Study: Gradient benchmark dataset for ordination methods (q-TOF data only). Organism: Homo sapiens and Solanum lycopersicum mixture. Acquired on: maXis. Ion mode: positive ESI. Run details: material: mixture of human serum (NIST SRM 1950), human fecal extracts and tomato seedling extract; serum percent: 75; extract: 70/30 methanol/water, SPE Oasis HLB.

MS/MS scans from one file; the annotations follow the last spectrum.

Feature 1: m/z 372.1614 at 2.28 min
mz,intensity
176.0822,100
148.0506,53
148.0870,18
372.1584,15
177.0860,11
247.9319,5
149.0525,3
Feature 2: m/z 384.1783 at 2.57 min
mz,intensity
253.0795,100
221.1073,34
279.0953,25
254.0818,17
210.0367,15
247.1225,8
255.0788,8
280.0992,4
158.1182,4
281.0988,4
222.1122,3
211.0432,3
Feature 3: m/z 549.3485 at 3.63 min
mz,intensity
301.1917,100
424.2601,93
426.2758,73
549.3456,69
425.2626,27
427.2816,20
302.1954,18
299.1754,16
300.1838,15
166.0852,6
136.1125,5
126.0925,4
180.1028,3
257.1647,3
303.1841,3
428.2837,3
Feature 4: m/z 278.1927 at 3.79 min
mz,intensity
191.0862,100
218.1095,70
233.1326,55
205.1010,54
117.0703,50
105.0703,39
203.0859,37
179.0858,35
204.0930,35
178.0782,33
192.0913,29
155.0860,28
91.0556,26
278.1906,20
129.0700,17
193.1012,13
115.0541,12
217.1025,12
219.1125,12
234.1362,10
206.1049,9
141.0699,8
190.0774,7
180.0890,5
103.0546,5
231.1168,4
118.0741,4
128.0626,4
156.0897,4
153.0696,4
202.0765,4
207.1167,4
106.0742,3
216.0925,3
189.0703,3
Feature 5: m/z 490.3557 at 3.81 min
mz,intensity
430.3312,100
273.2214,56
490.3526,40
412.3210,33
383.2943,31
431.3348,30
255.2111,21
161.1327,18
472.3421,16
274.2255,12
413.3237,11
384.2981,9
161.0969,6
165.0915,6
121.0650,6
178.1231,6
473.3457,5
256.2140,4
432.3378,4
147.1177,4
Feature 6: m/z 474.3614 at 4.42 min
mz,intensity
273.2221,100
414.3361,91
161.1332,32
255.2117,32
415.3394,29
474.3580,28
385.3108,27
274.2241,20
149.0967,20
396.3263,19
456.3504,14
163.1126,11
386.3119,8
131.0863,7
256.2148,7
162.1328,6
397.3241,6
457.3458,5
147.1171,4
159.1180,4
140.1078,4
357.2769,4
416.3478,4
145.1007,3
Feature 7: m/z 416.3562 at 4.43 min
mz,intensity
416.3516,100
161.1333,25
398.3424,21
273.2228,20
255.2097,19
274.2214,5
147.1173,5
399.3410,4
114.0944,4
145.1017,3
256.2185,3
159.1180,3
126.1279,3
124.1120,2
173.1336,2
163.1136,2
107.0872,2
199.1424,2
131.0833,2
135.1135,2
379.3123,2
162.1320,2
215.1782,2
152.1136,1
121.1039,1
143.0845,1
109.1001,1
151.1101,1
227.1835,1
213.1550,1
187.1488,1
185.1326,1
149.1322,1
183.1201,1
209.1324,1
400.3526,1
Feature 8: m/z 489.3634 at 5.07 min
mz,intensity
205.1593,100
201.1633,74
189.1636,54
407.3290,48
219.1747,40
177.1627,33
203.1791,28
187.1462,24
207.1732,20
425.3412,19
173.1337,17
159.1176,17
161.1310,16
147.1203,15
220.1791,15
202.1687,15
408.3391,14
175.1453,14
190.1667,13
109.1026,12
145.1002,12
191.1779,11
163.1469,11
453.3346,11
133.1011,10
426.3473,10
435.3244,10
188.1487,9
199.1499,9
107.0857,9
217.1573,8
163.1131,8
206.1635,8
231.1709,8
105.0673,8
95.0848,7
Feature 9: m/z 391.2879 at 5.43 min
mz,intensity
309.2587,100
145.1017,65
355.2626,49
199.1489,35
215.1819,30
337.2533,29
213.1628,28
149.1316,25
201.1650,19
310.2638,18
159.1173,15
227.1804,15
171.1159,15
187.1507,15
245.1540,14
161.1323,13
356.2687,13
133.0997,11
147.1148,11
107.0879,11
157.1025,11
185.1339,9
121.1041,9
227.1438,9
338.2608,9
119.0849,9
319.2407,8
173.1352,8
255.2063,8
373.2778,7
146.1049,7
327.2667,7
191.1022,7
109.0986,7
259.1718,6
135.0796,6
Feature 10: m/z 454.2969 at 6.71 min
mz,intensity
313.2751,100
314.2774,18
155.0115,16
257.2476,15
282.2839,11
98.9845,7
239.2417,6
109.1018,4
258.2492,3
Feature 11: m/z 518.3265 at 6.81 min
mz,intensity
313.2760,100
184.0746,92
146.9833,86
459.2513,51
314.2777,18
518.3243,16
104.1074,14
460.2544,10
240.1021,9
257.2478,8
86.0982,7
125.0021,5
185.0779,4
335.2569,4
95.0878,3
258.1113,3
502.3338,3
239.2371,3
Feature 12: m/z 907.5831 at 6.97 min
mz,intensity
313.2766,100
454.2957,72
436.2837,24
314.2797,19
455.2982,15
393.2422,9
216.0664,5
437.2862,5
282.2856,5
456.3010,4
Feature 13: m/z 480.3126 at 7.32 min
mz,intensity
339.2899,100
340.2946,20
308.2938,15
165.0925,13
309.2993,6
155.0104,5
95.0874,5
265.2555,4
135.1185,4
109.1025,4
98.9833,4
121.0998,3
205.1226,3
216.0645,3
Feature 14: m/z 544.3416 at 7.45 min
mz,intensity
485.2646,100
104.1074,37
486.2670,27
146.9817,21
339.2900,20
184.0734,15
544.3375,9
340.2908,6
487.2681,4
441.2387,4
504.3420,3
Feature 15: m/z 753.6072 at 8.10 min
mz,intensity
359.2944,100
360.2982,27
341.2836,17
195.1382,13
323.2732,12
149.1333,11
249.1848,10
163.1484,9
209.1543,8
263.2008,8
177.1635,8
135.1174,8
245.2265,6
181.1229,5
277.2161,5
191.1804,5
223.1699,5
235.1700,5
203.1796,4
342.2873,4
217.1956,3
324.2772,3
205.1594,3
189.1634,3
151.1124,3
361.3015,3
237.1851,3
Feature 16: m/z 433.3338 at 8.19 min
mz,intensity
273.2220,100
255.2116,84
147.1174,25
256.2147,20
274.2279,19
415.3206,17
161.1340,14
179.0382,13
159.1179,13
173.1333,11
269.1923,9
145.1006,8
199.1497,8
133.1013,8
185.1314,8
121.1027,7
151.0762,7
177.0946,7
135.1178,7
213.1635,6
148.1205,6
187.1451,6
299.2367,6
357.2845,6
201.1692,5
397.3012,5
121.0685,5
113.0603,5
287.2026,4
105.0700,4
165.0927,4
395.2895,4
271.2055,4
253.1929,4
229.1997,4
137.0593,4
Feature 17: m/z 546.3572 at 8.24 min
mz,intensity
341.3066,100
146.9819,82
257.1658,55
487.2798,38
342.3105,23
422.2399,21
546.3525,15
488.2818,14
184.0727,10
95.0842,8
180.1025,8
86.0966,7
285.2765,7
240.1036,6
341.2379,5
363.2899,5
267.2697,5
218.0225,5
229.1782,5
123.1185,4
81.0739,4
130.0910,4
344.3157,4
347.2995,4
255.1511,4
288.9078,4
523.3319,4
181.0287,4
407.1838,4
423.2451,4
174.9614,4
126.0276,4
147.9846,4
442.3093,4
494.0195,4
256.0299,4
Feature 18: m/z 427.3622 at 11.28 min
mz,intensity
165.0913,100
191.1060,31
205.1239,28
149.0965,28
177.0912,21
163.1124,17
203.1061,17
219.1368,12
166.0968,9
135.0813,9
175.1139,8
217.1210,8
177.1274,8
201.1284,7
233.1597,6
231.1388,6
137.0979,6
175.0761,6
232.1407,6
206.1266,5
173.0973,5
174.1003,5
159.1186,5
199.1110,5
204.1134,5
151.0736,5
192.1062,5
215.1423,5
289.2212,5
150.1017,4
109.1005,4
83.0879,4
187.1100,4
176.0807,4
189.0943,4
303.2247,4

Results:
1 (372.1614): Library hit: Trazodone; C19H22ClN5O; [M+H]+; Clc1cccc(N2CCN(CCCn3nc4ccccn4c3=O)CC2)c1. Belongs to Organoheterocyclic compounds > Diazinanes.
Assigned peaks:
- 148.0506 = C7H6N3O+ (piece *Cn1nc2ccccn2c1=O)
- 148.0870 = C8H10N3+
- 176.0822 = C9H10N3O+ (piece *CCCn1nc2ccccn2c1=O)
- 372.1584 = precursor
2 (384.1783): [M+H]+ of C21H25N3O2S: Quetiapine, OCCOCCN1CCN(C2=Nc3ccccc3Sc3ccccc32)CC1. Class: Benzothiazepines. Confidence 0.91.
Assigned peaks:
- 221.1073 = C15H13N2+
- 247.1225 = C17H15N2+
- 253.0795 = C15H13N2S+
- 279.0953 = C17H15N2S+
Structure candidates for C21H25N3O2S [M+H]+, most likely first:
- 0.91 Quetiapine, OCCOCCN1CCN(C2=Nc3ccccc3Sc3ccccc32)CC1
- 0.09 not listed
3 (549.3485): Ion C32H45N4O4+, likely [M+H]+ of C32H44N4O4; structure open. Class: Tetrapyrroles and derivatives. Confidence 0.96.
Assigned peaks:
- 136.1125 = C9H14N+
- 299.1754 = C18H23N2O2+
- 300.1838 = C18H24N2O2+•
- 301.1917 = C18H25N2O2+
- 424.2601 = C25H34N3O3+
- 426.2758 = C25H36N3O3+
- 549.3456 = precursor
4 (278.1927): The ion is C20H24N+. Class: Dibenzocycloheptenes. Confidence 1.00.
Assigned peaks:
- 103.0546 = C8H7+
- 105.0703 = C8H9+
- 115.0541 = C9H7+
- 117.0703 = C9H9+
- 129.0700 = C10H9+
- 141.0699 = C11H9+
- 155.0860 = C12H11+
- 178.0782 = C14H10+•
- 179.0858 = C14H11+ loss of C6H13N
- 191.0862 = C15H11+ loss of C5H13N
- 193.1012 = C15H13+ loss of C5H11N
- 204.0930 = C16H12+•
- 205.1010 = C16H13+ loss of C4H11N
- 218.1095 = C17H14+•
- 233.1326 = C18H17+ loss of C2H7N
- 278.1906 = precursor
5 (490.3557): The ion is C29H48NO5+. Class: Steroids and steroid derivatives.
Assigned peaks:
- 121.0650 = C8H9O+
- 161.0969 = C11H13O+
- 161.1327 = C12H17+
- 165.0915 = C10H13O2+
- 178.1231 = C11H16NO+
- 255.2111 = C19H27+
- 273.2214 = C19H29O+
- 383.2943 = C26H39O2+
- 412.3210 = C27H42NO2+ loss of C2H6O3
- 430.3312 = C27H44NO3+ loss of C2H4O2
- 472.3421 = C29H46NO4+ loss of H2O
- 490.3526 = precursor
6 (474.3614): The ion is C29H48NO4+. Class: Steroids and steroid derivatives. Confidence 0.99.
Assigned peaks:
- 131.0863 = C10H11+
- 140.1078 = C8H14NO+
- 147.1171 = C11H15+
- 149.0967 = C10H13O+
- 159.1180 = C12H15+
- 161.1332 = C12H17+
- 163.1126 = C11H15O+
- 255.2117 = C19H27+
- 273.2221 = C19H29O+
- 385.3108 = C26H41O2+ loss of C3H7NO2
- 396.3263 = C27H42NO+ loss of C2H6O3
- 414.3361 = C27H44NO2+ loss of C2H4O2
- 456.3504 = C29H46NO3+ loss of H2O
- 474.3580 = precursor
7 (416.3562): Tomatidine, CC1CCC2(NC1)OC1CC3C4CCC5CC(O)CCC5(C)C4CCC3(C)C1C2C or a close isomer (C27H45NO2, [M+H]+). Class: Steroids and steroid derivatives. Confidence 0.96.
Assigned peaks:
- 124.1120 = C8H14N+
- 126.1279 = C8H16N+
- 145.1017 = C11H13+
- 147.1173 = C11H15+
- 149.1322 = C11H17+
- 159.1180 = C12H15+
- 161.1333 = C12H17+
- 173.1336 = C13H17+
- 185.1326 = C14H17+
- 187.1488 = C14H19+
- 209.1324 = C16H17+
- 256.2185 = C19H28+•
- 273.2228 = C19H29O+
- 398.3424 = C27H44NO+ loss of H2O
- 416.3516 = precursor
Structure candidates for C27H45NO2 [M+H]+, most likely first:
- 0.46 Tomatidine, CC1CCC2(NC1)OC1CC3C4CCC5CC(O)CCC5(C)C4CCC3(C)C1C2C
- 0.54 not listed
8 (489.3634): euscaphic acid, CC1CCC2(C(=O)O)CCC3(C)C(=CCC4C5(C)CC(O)C(O)C(C)(C)C5CCC43C)C2C1(C)O or a close isomer (C30H48O5, [M+H]+). Class: Prenol lipids. Confidence 0.91.
Assigned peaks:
- 95.0848 = C7H11+
- 107.0857 = C8H11+
- 133.1011 = C10H13+
- 159.1176 = C12H15+
- 163.1131 = C11H15O+
- 173.1337 = C13H17+
- 189.1636 = C14H21+
- 201.1633 = C15H21+
- 203.1791 = C15H23+
- 205.1593 = C14H21O+
- 219.1747 = C15H23O+
- 408.3391 = C29H44O+•
- 425.3412 = C29H45O2+ loss of CH2O2 + H2O
Structure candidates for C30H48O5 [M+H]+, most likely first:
- 0.24 euscaphic acid, CC1CCC2(C(=O)O)CCC3(C)C(=CCC4C5(C)CC(O)C(O)C(C)(C)C5CCC43C)C2C1(C)O
- 0.07 arjunic acid, CC1(C)CCC2(C(=O)O)CCC3(C)C(=CCC4C5(C)CC(O)C(O)C(C)(C)C5CCC43C)C2C1O
- 0.04 CC(C(=O)O)C1(O)CCC2C3=CCC4C5(C)CC(O)C(O)C(C)(C)C5CCC4(C)C3(C)CCC21C
- 0.04 CC1(C)CCC2(C(=O)O)CCC3(C)C(=CCC4C5(C)CC(O)C(O)C(C)(C)C5CCC43C)C2(O)C1
- 0.61 not listed
9 (391.2879): 12-Ketolithocholic acid, C24H38O4, [M+H]+, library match (level 2). SMILES C1CC(C(C)CCC(=O)O)C2(C)C(=O)CC3C(CCC4CC(O)CCC43C)C12. Belongs to Steroids and steroid derivatives.
Assigned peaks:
- 119.0849 = C9H11+
- 145.1017 = C11H13+
- 157.1025 = C12H13+
- 159.1173 = C12H15+
- 161.1323 = C12H17+
- 185.1339 = C14H17+
- 199.1489 = C15H19+
- 201.1650 = C15H21+
- 227.1804 = C17H23+
- 245.1540 = C16H21O2+
- 309.2587 = C23H33+ loss of CH6O4
- 337.2533 = C24H33O+ loss of 3 H2O
- 355.2626 = C24H35O2+ loss of 2 H2O
10 (454.2969): lysophosphatidylethanolamine; LPE 16:0; C21H44NO7P; [M+H]+. Branching and the place of the chain on the backbone are not determined.
Assigned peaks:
- 98.9845 = H4O4P+
- 155.0115 = C3H8O5P+
- 257.2476 = C16H33O2+
- 313.2751 = C19H37O3+
11 (518.3265): The ion is C24H50NNaO7P+. Class: Glycerophospholipids. Confidence 1.00.
Assigned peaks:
- 104.1074 = C5H14NO+
- 257.2478 = C16H33O2+
- 459.2513 = C21H41NaO7P+ loss of C3H9N
- 518.3243 = precursor
12 (907.5831): The ion is C42H89N2O14P2+. Class: Glycerophospholipids. Confidence 1.00.
Assigned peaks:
- 216.0664 = C12H10NO3+
13 (480.3126): Lipid: LPE 18:1 (C23H46NO7P, [M+H]+).
Assigned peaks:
- 155.0104 = C3H8O5P+
- 339.2899 = C21H39O3+
14 (544.3416): Ion C26H52NNaO7P+, likely [M+Na]+ of C26H52NO7P; structure open. Class: Glycerophospholipids.
Assigned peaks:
- 104.1074 = C5H14NO+
- 146.9817 = C2H5NaO4P+
- 339.2900 = C21H39O3+
- 485.2646 = C23H43NaO7P+ loss of C3H9N
- 544.3375 = precursor
15 (753.6072): The ion is C48H81O6+. Class: Steroids and steroid derivatives. Confidence 1.00.
Assigned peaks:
- 135.1174 = C10H15+
- 149.1333 = C11H17+
- 163.1484 = C12H19+
- 177.1635 = C13H21+
- 181.1229 = C11H17O2+
- 191.1804 = C14H23+
- 195.1382 = C12H19O2+
- 203.1796 = C15H23+
- 209.1543 = C13H21O2+
- 223.1699 = C14H23O2+
- 235.1700 = C15H23O2+
- 245.2265 = C18H29+
- 249.1848 = C16H25O2+
- 263.2008 = C17H27O2+
- 277.2161 = C18H29O2+
- 323.2732 = C24H35+
- 341.2836 = C24H37O+
- 359.2944 = C24H39O2+
16 (433.3338): Ion C27H45O4+, likely [M+H]+ of C27H44O4; structure open. Confidence 0.95.
Assigned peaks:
- 105.0700 = C8H9+
- 113.0603 = C6H9O2+
- 133.1013 = C10H13+
- 135.1178 = C10H15+
- 145.1006 = C11H13+
- 147.1174 = C11H15+
- 151.0762 = C9H11O2+
- 159.1179 = C12H15+
- 173.1333 = C13H17+
- 213.1635 = C16H21+
- 255.2116 = C19H27+
- 271.2055 = C19H27O+
- 273.2220 = C19H29O+
- 299.2367 = C21H31O+
- 415.3206 = C27H43O3+ loss of H2O
17 (546.3572): Ion C26H54NNaO7P+, likely [M+Na]+ of C26H54NO7P; structure open. Class: Glycerophospholipids.
Assigned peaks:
- 86.0966 = C5H12N+
- 146.9819 = C2H5NaO4P+
- 180.1025 = C10H14NO2+
- 267.2697 = C18H35O+
- 341.3066 = C21H41O3+
- 363.2899 = C23H39O3+
- 487.2798 = C23H45NaO7P+ loss of C3H9N
- 546.3525 = precursor
18 (427.3622): The ion is C29H47O2+. Class: Prenol lipids. Confidence 0.94.
Assigned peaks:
- 109.1005 = C8H13+
- 135.0813 = C9H11O+
- 149.0965 = C10H13O+
- 163.1124 = C11H15O+
- 165.0913 = C10H13O2+
- 173.0973 = C12H13O+
- 175.0761 = C11H11O2+
- 177.0912 = C11H13O2+
- 177.1274 = C12H17O+
- 201.1284 = C14H17O+
- 231.1388 = C15H19O2+
Structure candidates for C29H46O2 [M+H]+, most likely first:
- 0.45 CC(C)=CCCC(C)=CCCC(C)CCCC1(C)CCc2c(C)c(O)c(C)c(C)c2O1
- 0.55 not listed
